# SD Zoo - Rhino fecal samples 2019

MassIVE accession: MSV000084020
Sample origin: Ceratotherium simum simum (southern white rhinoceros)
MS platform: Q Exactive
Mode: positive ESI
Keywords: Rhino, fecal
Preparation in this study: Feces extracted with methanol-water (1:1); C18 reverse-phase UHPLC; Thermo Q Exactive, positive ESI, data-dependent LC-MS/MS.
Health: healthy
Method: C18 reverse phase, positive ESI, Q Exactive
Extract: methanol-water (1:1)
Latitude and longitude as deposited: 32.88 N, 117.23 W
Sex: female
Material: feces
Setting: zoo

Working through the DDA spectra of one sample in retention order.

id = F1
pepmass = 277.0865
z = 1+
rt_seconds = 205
68.918	4
88.040	4
203.085	4 C16H11+ (C2H2O3 lost)
219.082	4
221.096	6 C16H13O+ (C2O2 lost)
231.080	10 C17H11O+ (CH2O2 lost)
249.091	13 C17H13O2+ (CO lost)
259.131	7
277.086	100 C18H13O3+ (precursor)
Call: Ion formula C18H13O3+; adduct and structure open.
Possible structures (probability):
3,6-diphenylbenzene-1,2,4,5-tetrol, Oc1c(O)c(-c2ccccc2)c(O)c(O)c1-c1ccccc1 as [M+H-H2O]+, p=0.12
Tanshinone I, Cc1coc2c1C(=O)C(=O)c1c-2ccc2c(C)cccc12 as [M+H]+, p=0.04
something else, p=0.84

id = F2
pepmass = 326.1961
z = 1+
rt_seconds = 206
55.055	13 C4H7+
83.049	9 C5H7O+
98.060	11 C5H8NO+
100.076	35 C5H10NO+
101.060	20 C5H9O2+
110.060	40 C6H8NO+
164.107	15 C10H14NO+
173.097	22 C12H13O+
176.107	10 C11H14NO+
180.138	12 C11H18NO+
190.121	15
191.107	13 C12H15O2+
192.101	25 C11H14NO2+
208.133	75 C12H18NO2+
244.169	15 C16H22NO+ (CH6O4 lost)
262.180	32 C16H24NO2+ (CH2O2 + H2O lost)
272.164	36 C17H22NO2+ (3 H2O lost)
280.191	28 C16H26NO3+ (CH2O2 lost)
289.178	9
290.175	80 C17H24NO3+ (2 H2O lost)
308.186	50 C17H26NO4+ (H2O lost)
326.197	100 C17H28NO5+ (precursor)
Call: Ion formula C17H28NO5+; adduct and structure open.

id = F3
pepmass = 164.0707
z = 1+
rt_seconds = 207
72.937	5
81.070	3
91.054	4
93.070	5 C7H9+ (C2HNO2 lost)
95.049	6 C6H7O+ (C3H3NO lost)
107.085	6
113.964	20
121.101	4
123.044	3
131.974	9
136.076	100 C8H10NO+ (CO lost)
137.080	4
141.978	5
164.071	26 C9H10NO2+ (precursor)
Call: Ion formula C9H10NO2+; adduct and structure open.
Possible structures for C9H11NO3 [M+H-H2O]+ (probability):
Tyrosine, NC(Cc1ccc(O)cc1)C(=O)O, p=0.15
2-(2-imino-6-oxocyclohexylidene)propanoic acid, CC(C(=O)O)=C1C(=N)CCCC1=O, p=0.05
CC(=O)c1c(CO)cnc(C)c1O, p=0.04
3-Hydroxyphenylalanine, NC(Cc1cccc(O)c1)C(=O)O, p=0.03
something else, p=0.73

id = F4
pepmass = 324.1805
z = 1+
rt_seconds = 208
91.054	5 C7H7+
100.076	25 C5H10NO+
119.086	6 C9H11+
122.061	6 C7H8NO+
133.101	11 C10H13+
136.076	8 C8H10NO+
161.096	11 C11H13O+
171.080	5 C12H11O+
189.091	13 C12H13O2+
206.119	5 C12H16NO2+
232.169	5 C15H22NO+ (C2H4O4 lost)
236.128	7 C13H18NO3+ (C4H8O2 lost)
260.165	100 C16H22NO2+ (CH2O2 + H2O lost)
261.168	11
262.144	5 C15H20NO3+ (C2H6O2 lost)
270.149	5 C17H20NO2+ (3 H2O lost)
278.176	26 C16H24NO3+ (CH2O2 lost)
288.160	39 C17H22NO3+ (2 H2O lost)
289.181	7
301.096	5
306.171	54 C17H24NO4+ (H2O lost)
324.183	14 C17H26NO5+ (precursor)
Call: Ion formula C17H26NO5+; adduct and structure open.

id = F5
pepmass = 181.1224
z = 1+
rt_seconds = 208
55.018	25 C3H3O+
67.055	20 C5H7+
79.055	27 C6H7+
81.070	29 C6H9+
83.049	57 C5H7O+ (C6H10O lost)
91.054	13 C7H7+ (C4H10O2 lost)
93.070	52 C7H9+ (C4H8O2 lost)
95.049	20 C6H7O+ (C5H10O lost)
95.086	12 C7H11+ (C4H6O2 lost)
97.065	22 C6H9O+ (C5H8O lost)
107.049	15 C7H7O+ (C4H10O lost)
107.086	23 C8H11+ (C3H6O2 lost)
111.044	13 C6H7O2+ (C5H10 lost)
111.081	85 C7H11O+ (C4H6O lost)
119.085	18 C9H11+ (C2H6O2 lost)
121.101	50 C9H13+ (C2H4O2 lost)
135.117	31 C10H15+ (CH2O2 lost)
136.076	13
145.101	23 C11H13+ (2 H2O lost)
163.112	58 C11H15O+ (H2O lost)
164.070	16
181.122	100 C11H17O2+ (precursor)
Call: Ion formula C11H17O2+; adduct and structure open.
